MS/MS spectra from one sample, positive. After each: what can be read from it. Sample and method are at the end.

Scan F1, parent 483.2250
372.1953 / 3.9, 290.1855 / 2.9, 289.1815 / 13.3 <C18H25O3+>, 271.1719 / 6.4 <C18H23O2+>, 261.1857 / 2.9, 247.0982 / 4.0 <C14H15O4+>, 217.0864 / 6.7 <C13H13O3+>, 203.1075 / 2.6
192.1116 / 2.7, 191.1077 / 20.4 <C12H15O2+>, 177.0925 / 4.2 <C11H13O2+>, 176.0808 / 2.0, 175.0761 / 11.9 <C11H11O2+>, 152.0798 / 11.1, 151.0760 / 100.0 <C9H11O2+>, 141.0182 / 2.5
-> Likely formula C24H34O10 ([M+H]+, ion C24H35O10+). (p = 0.92). RT 4.5 min.

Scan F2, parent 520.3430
520.3433 / 24.2 <precursor>, 502.3345 / 3.3, 350.2688 / 5.5 <C21H36NO3+>, 337.2790 / 15.0, 185.0777 / 6.8, 184.0749 / 100.0 <C5H15NO4P+>, 125.0002 / 9.8 <C2H6O4P+>, 104.1089 / 15.3 <C5H14NO+>
-> LPC 18:2, C26H50NO7P, [M+H]+; lysophosphatidylcholine by its class-specific fragments. RT 6.3 min.

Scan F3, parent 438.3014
438.3020 / 8.8 <precursor>, 364.2663 / 12.0 <C18H39NO4P+>, 329.2008 / 3.0, 285.3011 / 4.1, 284.2955 / 25.5 <C18H38NO+>, 267.2896 / 24.9, 266.2867 / 100.0 <C18H36N+>, 155.0134 / 5.1
-> Likely formula C21H44NO6P ([M+H]+, ion C21H45NO6P+). Likely class: Glycerophospholipids. (p = 0.98). RT 6.6 min.

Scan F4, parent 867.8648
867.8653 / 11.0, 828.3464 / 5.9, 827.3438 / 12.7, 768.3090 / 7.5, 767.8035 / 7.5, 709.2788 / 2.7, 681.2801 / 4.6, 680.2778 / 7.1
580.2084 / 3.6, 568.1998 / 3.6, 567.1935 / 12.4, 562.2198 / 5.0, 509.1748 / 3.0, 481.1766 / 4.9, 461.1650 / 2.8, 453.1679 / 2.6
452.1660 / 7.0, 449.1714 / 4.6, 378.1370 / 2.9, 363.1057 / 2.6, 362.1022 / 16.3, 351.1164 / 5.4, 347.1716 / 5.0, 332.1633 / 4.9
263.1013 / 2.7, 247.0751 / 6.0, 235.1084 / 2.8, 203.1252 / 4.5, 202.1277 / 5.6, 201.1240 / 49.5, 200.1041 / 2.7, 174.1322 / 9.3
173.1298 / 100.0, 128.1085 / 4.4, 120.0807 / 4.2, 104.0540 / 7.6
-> Unassigned. RT 4.8 min.

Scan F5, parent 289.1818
287.0577 / 15.9, 274.2196 / 4.3, 271.1701 / 8.4 <C18H23O2+>, 256.1461 / 6.3, 242.1319 / 4.7, 215.1126 / 10.9, 205.1242 / 10.1 <C13H17O2+>, 204.1132 / 3.7
203.1070 / 28.3 <C13H15O2+>, 202.0973 / 7.0, 201.0945 / 12.1, 192.1120 / 13.9, 191.1084 / 92.6 <C12H15O2+>, 191.0780 / 4.4, 190.0989 / 10.7, 189.0933 / 19.6 <C12H13O2+>
188.0828 / 6.5, 187.1125 / 5.5 <C13H15O+>, 177.0917 / 28.2 <C11H13O2+>, 176.0833 / 22.4, 175.1151 / 4.8, 175.0768 / 8.0 <C11H11O2+>, 173.0972 / 12.6 <C12H13O+>, 165.0923 / 6.9 <C10H13O2+>
163.1131 / 6.3 <C11H15O+>, 163.0769 / 7.5 <C10H11O2+>, 162.0686 / 5.6, 159.1184 / 4.6 <C12H15+>, 159.0811 / 9.2 <C11H11O+>, 152.0807 / 10.0, 151.0759 / 100.0 <C9H11O2+>, 149.0980 / 7.4 <C10H13O+>
145.1026 / 8.4 <C11H13+>, 143.0866 / 5.0 <C11H11+>, 135.0811 / 10.7 <C9H11O+>, 123.0808 / 3.9
-> Ion formula C18H25O3+; adduct and structure open. (p = 1.00). RT 4.5 min.

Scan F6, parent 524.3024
353.2894 / 2.1, 352.2874 / 11.6 <C21H38NO3+>, 341.3004 / 2.4, 340.2959 / 23.8, 339.2925 / 100.0 <C21H39O3+>, 266.2581 / 2.0, 265.2553 / 6.6 <C18H33O+>, 247.2423 / 2.4
173.0231 / 12.9, 155.0115 / 10.6 <C3H8O5P+>, 135.1178 / 2.4, 106.0505 / 2.3 <C3H8NO3+>, 98.9851 / 7.3 <H4O4P+>, 88.0401 / 5.9 <C3H6NO2+>
-> [M+H]+ of C24H46NO9P. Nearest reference: LPS 18:1; the fit is partial. Belongs to lysophosphatidylserine. RT 6.5 min.

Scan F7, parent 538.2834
538.2807 / 9.6 <precursor>, 536.2390 / 13.2, 522.2679 / 3.1, 521.2737 / 7.3, 520.2698 / 18.2 <C26H43NNaO6S+>, 519.2274 / 2.4, 518.2241 / 6.9, 504.2610 / 3.8
503.2650 / 10.2, 502.2602 / 32.8, 500.2181 / 2.9, 485.2545 / 3.5, 484.2500 / 10.0, 462.2703 / 2.2, 414.2696 / 2.4, 413.2671 / 10.6 <C24H38NaO4+>
395.2574 / 7.3, 377.2493 / 2.2, 355.2656 / 3.0, 337.2573 / 3.3, 149.0054 / 3.5, 148.0048 / 100.0, 126.0235 / 4.8 <C2H8NO3S+>, 120.0816 / 2.3
-> Likely formula C26H45NO7S ([M+Na]+, ion C26H45NNaO7S+). (p = 0.99). RT 4.0 min.
Structure candidates for C26H45NO7S [M+Na]+, most likely first: taurohyocholic acid, CC(CCC(=O)NCCS(=O)(=O)O)C1CCC2C3C(O)C(O)C4CC(O)CCC4(C)C3CCC12C 30%; CC(CCC(=O)NCCS(=O)(=O)O)C1CCC2C3C(O)CC4CC(O)CCC4(C)C3C(O)CC12C 4%; CC(CCC(=O)NCCS(=O)(=O)O)C1CCC2C3CC(O)C4CC(O)CCC4(C)C3CC(O)C12C 4%; something else 62%

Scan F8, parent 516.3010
481.2813 / 7.4, 480.2796 / 18.5 <C26H42NO5S+>, 463.2714 / 10.3, 462.2691 / 36.2 <C26H40NO4S+>, 356.2694 / 7.3, 355.2657 / 29.1, 338.2589 / 13.9, 337.2546 / 47.8
320.2465 / 5.6, 319.2454 / 16.2, 309.2593 / 6.9 <C23H33+>, 300.1288 / 4.8 <C14H22NO4S+>, 227.1806 / 4.7 <C17H23+>, 227.1443 / 4.9 <C16H19O+>, 225.1652 / 4.6 <C17H21+>, 213.1658 / 10.7 <C16H21+>
208.0654 / 12.8 <C7H14NO4S+>, 199.1487 / 10.2 <C15H19+>, 191.1434 / 5.0 <C13H19O+>, 189.1277 / 4.5 <C13H17O+>, 185.1343 / 6.0 <C14H17+>, 177.1291 / 6.1 <C12H17O+>, 175.1490 / 7.8 <C13H19+>, 175.1135 / 7.0 <C12H15O+>
173.1344 / 8.8 <C13H17+>, 171.1185 / 4.6 <C13H15+>, 161.1331 / 18.2 <C12H17+>, 159.1176 / 19.6 <C12H15+>, 149.1348 / 5.4 <C11H17+>, 147.1179 / 12.9 <C11H15+>, 145.1013 / 7.4 <C11H13+>, 135.1176 / 5.9 <C10H15+>
133.1027 / 5.2 <C10H13+>, 128.0197 / 4.7 <CH6NO6+>, 126.0226 / 100.0 <C2H8NO3S+>, 121.1012 / 4.5 <C9H13+>
-> Likely formula C26H45NO7S ([M+H]+, ion C26H46NO7S+). Likely class: Steroids and steroid derivatives. (p = 0.98). RT 4.0 min.
Structure candidates for C26H45NO7S [M+H]+, most likely first: taurohyocholic acid, CC(CCC(=O)NCCS(=O)(=O)O)C1CCC2C3C(O)C(O)C4CC(O)CCC4(C)C3CCC12C 30%; CC(CCC(=O)NCCS(=O)(=O)O)C1CCC2C3(O)CCC4CC(O)CCC4(C)C3CC(O)C12C 5%; CC(CCC(=O)NCCS(=O)(=O)O)C1CCC2C3CC(O)C4CC(O)CCC4(C)C3CC(O)C12C 3%; something else 62%

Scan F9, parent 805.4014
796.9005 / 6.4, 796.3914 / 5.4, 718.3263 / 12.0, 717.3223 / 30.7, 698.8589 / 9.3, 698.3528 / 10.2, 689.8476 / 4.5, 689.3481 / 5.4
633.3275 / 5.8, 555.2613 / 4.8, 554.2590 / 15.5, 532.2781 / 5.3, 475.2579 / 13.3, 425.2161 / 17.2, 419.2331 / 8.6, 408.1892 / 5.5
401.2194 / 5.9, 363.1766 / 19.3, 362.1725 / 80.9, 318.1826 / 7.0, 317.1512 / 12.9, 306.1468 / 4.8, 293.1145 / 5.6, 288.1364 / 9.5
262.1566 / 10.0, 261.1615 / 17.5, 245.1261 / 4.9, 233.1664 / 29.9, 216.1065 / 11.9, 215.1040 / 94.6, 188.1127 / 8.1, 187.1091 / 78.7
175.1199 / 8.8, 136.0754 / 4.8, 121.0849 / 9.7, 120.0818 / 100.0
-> No annotation. RT 4.4 min.

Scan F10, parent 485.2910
437.1906 / 7.5, 419.1800 / 9.0, 401.1689 / 3.3, 315.2834 / 3.4, 314.2807 / 27.9, 313.2763 / 100.0 <C19H37O3+>, 257.2477 / 2.3 <C16H33O2+>, 239.2384 / 3.0 <C16H31O+>
173.0225 / 6.2 <C3H10O6P+>, 155.0114 / 11.9 <C3H8O5P+>, 109.1017 / 2.6 <C8H13+>, 98.9851 / 6.5
-> LPG 16:0, C22H45O9P, [M+H]+ (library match). Branching and the place of the chain on the backbone are not determined. (lysophosphatidylglycerol). RT 6.6 min.

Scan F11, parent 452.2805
313.2659 / 2.9, 312.2653 / 27.3, 311.2603 / 100.0 <C19H35O3+>, 281.2671 / 5.8, 280.2662 / 18.8 <C18H34NO+>, 237.2246 / 3.4, 219.2090 / 2.0, 216.0656 / 3.4
155.0133 / 4.4, 135.1150 / 3.5, 111.1195 / 2.4, 107.0872 / 2.1, 98.9842 / 2.1, 83.0845 / 2.3
-> Level 3: LPE 16:1 | C21H42NO7P | [M+H]+. RT 6.0 min.

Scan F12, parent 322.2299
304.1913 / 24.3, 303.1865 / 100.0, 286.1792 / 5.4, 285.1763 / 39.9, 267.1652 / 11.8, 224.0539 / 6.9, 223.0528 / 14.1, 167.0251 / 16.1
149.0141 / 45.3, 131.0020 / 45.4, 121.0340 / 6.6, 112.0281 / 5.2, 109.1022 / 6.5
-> Unassigned. RT 7.2 min.

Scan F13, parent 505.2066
505.2065 / 49.6 <precursor>, 381.1610 / 3.1, 364.1549 / 2.7, 363.1505 / 9.1, 355.2664 / 4.3, 330.1780 / 23.0, 329.1740 / 100.0 <C18H26NaO4+>, 199.0208 / 4.3
191.1064 / 3.1, 152.0788 / 2.7, 151.0760 / 16.0 <C9H11O2+>
-> Likely formula C24H34O10 ([M+Na]+, ion C24H34NaO10+). (p = 0.95). RT 4.5 min.

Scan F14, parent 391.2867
373.2751 / 16.1 <C24H37O3+>, 356.2687 / 21.7, 355.2661 / 100.0 <C24H35O2+>, 337.2553 / 23.7 <C24H33O+>, 319.2435 / 6.5 <C24H31+>, 241.1956 / 5.9 <C18H25+>, 227.1806 / 6.7 <C17H23+>, 215.1799 / 7.1 <C16H23+>
213.1641 / 13.1 <C16H21+>, 201.1660 / 6.1 <C15H21+>, 199.1489 / 14.2 <C15H19+>, 195.1396 / 11.2 <C12H19O2+>, 193.1227 / 7.3 <C12H17O2+>, 187.1485 / 7.0 <C14H19+>, 185.1330 / 6.6 <C14H17+>, 181.1222 / 5.2 <C11H17O2+>
177.1277 / 8.2 <C12H17O+>, 175.1488 / 7.8 <C13H19+>, 175.1134 / 5.9 <C12H15O+>, 173.1343 / 16.7 <C13H17+>, 161.1334 / 18.7 <C12H17+>, 160.1206 / 5.7, 159.1176 / 64.5 <C12H15+>, 149.1334 / 5.9 <C11H17+>
147.1188 / 22.4 <C11H15+>, 145.1026 / 23.1 <C11H13+>, 135.1184 / 19.7 <C10H15+>, 133.1026 / 28.6 <C10H13+>, 131.0852 / 11.3 <C10H11+>, 121.1028 / 9.0 <C9H13+>, 119.0862 / 9.6 <C9H11+>, 109.1015 / 5.7 <C8H13+>
107.0863 / 11.5 <C8H11+>, 105.0717 / 16.9 <C8H9+>, 95.0868 / 9.6 <C7H11+>, 93.0712 / 5.8 <C7H9+>
-> Likely formula C24H38O4 ([M+H]+, ion C24H39O4+). (p = 0.81). RT 4.9 min.
Structure candidates, most likely first: CC(CCC(=O)O)C1CCC2C3CC(=O)C4CC(O)CCC4(C)C3CCC12C as [M+H]+ 16%; 3beta,7beta-Dihydroxychol-5-en-24-oic Acid, CC(CCC(=O)O)C1CCC2C3C(O)C=C4CC(O)CCC4(C)C3CCC12C as [M+H]+ 6%; Muricholic acid, CC(CCC(=O)O)C1CCC2C3C(O)C(O)C4CC(O)CCC4(C)C3CCC12C as [M+H-H2O]+ 4%; 12alpha-hydroxy-3-oxo-5beta-cholan-24-oate, CC(CCC(=O)O)C1CCC2C3CCC4CC(=O)CCC4(C)C3CC(O)C12C as [M+H]+ 4%; something else 70%

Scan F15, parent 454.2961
315.2824 / 2.8, 314.2798 / 22.1, 313.2767 / 100.0 <C19H37O3+>, 283.2835 / 4.5, 282.2810 / 17.6 <C18H36NO+>, 239.2378 / 3.7, 173.0246 / 2.6, 155.0123 / 3.1
98.9843 / 2.3, 95.0853 / 3.0
-> Level 3: LPE 16:0 | C21H44NO7P | [M+H]+. Branching and the place of the chain on the backbone are not determined. RT 6.4 min.

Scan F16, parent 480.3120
341.2998 / 2.4, 340.2952 / 26.2, 339.2922 / 100.0 <C21H39O3+>, 309.3000 / 5.1, 308.2979 / 18.7 <C20H38NO+>, 265.2549 / 2.2, 173.0221 / 2.4, 155.0117 / 3.8
149.1332 / 2.1, 121.1024 / 2.4, 98.9850 / 2.4, 95.0860 / 2.1
-> LPE 18:1, C23H46NO7P, [M+H]+; lysophosphatidylethanolamine by its class-specific fragments. RT 6.6 min.

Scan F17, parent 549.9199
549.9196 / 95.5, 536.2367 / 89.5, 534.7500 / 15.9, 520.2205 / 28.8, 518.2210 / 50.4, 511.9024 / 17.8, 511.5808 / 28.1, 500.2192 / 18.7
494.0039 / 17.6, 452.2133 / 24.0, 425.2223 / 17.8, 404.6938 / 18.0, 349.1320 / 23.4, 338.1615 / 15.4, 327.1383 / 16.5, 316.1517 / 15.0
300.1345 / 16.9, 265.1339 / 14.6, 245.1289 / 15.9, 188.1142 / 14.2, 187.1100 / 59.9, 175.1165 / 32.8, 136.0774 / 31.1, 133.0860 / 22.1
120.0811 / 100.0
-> No annotation. RT 4.4 min.

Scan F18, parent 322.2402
322.2392 / 100.0 <precursor>, 304.2248 / 2.6, 291.2179 / 4.3, 290.2138 / 51.0 <C18H28NO2+>, 262.2157 / 8.2 <C17H28NO+>, 179.1288 / 5.0
-> Likely formula C19H31NO3 ([M+H]+, ion C19H32NO3+). (p = 0.99). RT 4.8 min.

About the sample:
Sample origin: Mus musculus
Mass spectrometer: impact
Study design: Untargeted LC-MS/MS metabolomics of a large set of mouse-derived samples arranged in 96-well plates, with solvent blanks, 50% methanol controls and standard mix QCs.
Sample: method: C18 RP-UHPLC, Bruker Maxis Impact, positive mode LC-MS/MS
